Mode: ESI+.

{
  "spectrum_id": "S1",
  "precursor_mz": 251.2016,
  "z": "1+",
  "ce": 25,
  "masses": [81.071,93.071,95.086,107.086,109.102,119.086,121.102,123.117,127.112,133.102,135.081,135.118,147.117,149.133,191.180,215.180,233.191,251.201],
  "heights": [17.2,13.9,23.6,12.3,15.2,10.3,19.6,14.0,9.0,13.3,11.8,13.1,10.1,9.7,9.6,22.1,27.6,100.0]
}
Composition C16H27O2+; not identified further. (p = 1.00). Retention 2.4 min.
Annotated peaks: 251.201: precursor; 233.191: C16H25O+; 191.180: C14H23+; 149.133: C11H17+; 147.117: C11H15+; 135.118: C10H15+; 135.081: C9H11O+; 133.102: C10H13+; 127.112: C8H15O+; 123.117: C9H15+; 121.102: C9H13+; 119.086: C9H11+; 109.102: C8H13+; 107.086: C8H11+; 95.086: C7H11+; 93.071: C7H9+; 81.071: C6H9+

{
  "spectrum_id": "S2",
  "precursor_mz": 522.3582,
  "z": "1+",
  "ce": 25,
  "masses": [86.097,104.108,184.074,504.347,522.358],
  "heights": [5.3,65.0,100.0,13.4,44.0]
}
Level 3: LPC 18:1 | C26H52NO7P | [M+H]+. Retention 2.3 min.
Annotated peaks: 522.358: precursor; 184.074: C5H15NO4P+; 104.108: C5H14NO+; 86.097: C5H12N+

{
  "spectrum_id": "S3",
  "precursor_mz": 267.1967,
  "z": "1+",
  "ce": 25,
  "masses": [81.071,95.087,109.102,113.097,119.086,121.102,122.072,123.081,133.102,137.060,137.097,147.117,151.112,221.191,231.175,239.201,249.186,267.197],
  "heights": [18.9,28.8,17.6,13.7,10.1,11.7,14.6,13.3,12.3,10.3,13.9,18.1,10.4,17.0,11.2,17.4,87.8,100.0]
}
Composition C16H27O3+; not identified further. (p = 1.00). Retention 2.4 min.
Annotated peaks: 267.197: precursor; 249.186: C16H25O2+; 151.112: C10H15O+; 147.117: C11H15+; 137.097: C9H13O+; 137.060: C8H9O2+; 133.102: C10H13+; 123.081: C8H11O+; 121.102: C9H13+; 119.086: C9H11+; 113.097: C7H13O+; 109.102: C8H13+; 95.087: C7H11+; 81.071: C6H9+

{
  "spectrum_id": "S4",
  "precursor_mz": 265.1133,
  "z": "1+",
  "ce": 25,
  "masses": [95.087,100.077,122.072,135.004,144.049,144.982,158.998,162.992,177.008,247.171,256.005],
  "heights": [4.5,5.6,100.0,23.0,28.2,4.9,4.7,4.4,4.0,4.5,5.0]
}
Composition C12H17N4OS+; not identified further. Likely class: Diazines. (p = 1.00). Retention 2.4 min.
Annotated peaks: 144.049: C6H10NOS+; 122.072: C6H8N3+; 100.077: C5H10NO+; 95.087: C7H11+

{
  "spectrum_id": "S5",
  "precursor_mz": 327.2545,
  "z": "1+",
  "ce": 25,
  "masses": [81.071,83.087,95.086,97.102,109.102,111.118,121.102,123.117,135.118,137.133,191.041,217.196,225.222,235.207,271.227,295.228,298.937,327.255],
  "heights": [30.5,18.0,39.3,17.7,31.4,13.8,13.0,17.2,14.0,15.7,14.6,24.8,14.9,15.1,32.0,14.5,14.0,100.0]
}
Composition C19H35O4+; not identified further. (p = 0.97). Retention 2.4 min.
Annotated peaks: 327.255: precursor; 295.228: C18H31O3+; 235.207: C16H27O+; 217.196: C16H25+; 137.133: C10H17+; 135.118: C10H15+; 123.117: C9H15+; 121.102: C9H13+; 111.118: C8H15+; 109.102: C8H13+; 97.102: C7H13+; 95.086: C7H11+; 83.087: C6H11+; 81.071: C6H9+

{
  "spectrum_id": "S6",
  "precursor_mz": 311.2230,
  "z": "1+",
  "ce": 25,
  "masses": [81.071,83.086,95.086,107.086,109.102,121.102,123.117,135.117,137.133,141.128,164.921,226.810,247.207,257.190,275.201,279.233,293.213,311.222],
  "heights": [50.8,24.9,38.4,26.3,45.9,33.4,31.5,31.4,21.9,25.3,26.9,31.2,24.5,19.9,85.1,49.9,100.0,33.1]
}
Composition C18H31O4+; not identified further. (p = 1.00). Retention 2.3 min.
Annotated peaks: 311.222: precursor; 293.213: C18H29O3+; 247.207: C17H27O+; 141.128: C9H17O+; 137.133: C10H17+; 135.117: C10H15+; 123.117: C9H15+; 121.102: C9H13+; 109.102: C8H13+; 107.086: C8H11+; 95.086: C7H11+; 83.086: C6H11+; 81.071: C6H9+

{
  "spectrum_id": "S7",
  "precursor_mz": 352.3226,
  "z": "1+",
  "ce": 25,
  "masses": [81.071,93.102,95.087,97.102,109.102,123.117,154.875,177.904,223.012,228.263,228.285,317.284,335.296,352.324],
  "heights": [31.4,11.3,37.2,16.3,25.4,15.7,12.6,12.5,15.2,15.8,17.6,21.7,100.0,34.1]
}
Composition C22H42NO2+; not identified further. (p = 0.99). Retention 2.4 min.
Annotated peaks: 352.324: precursor; 335.296: C22H39O2+; 123.117: C9H15+; 109.102: C8H13+; 97.102: C7H13+; 95.087: C7H11+; 81.071: C6H9+

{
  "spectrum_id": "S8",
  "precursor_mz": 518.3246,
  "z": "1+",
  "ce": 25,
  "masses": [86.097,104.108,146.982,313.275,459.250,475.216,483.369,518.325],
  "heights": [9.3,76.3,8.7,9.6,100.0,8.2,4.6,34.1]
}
LPC 16:0, C24H50NO7P, [M+Na]+ (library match). (lysophosphatidylcholine). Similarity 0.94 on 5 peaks. Retention 2.3 min.
Annotated peaks: 518.325: precursor; 146.982: C2H5NaO4P+; 104.108: C5H14NO+; 86.097: C5H12N+

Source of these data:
Source: Mus musculus
Instrument: Thermo Q Exactive Plus Orbitrap
Treatment: high-fat diet
Method: positive mode, reversed phase C18
Genotype: LBP overexpression knock-in (LBP KI/KI)
Time: 16 weeks
Material: liver
Sample: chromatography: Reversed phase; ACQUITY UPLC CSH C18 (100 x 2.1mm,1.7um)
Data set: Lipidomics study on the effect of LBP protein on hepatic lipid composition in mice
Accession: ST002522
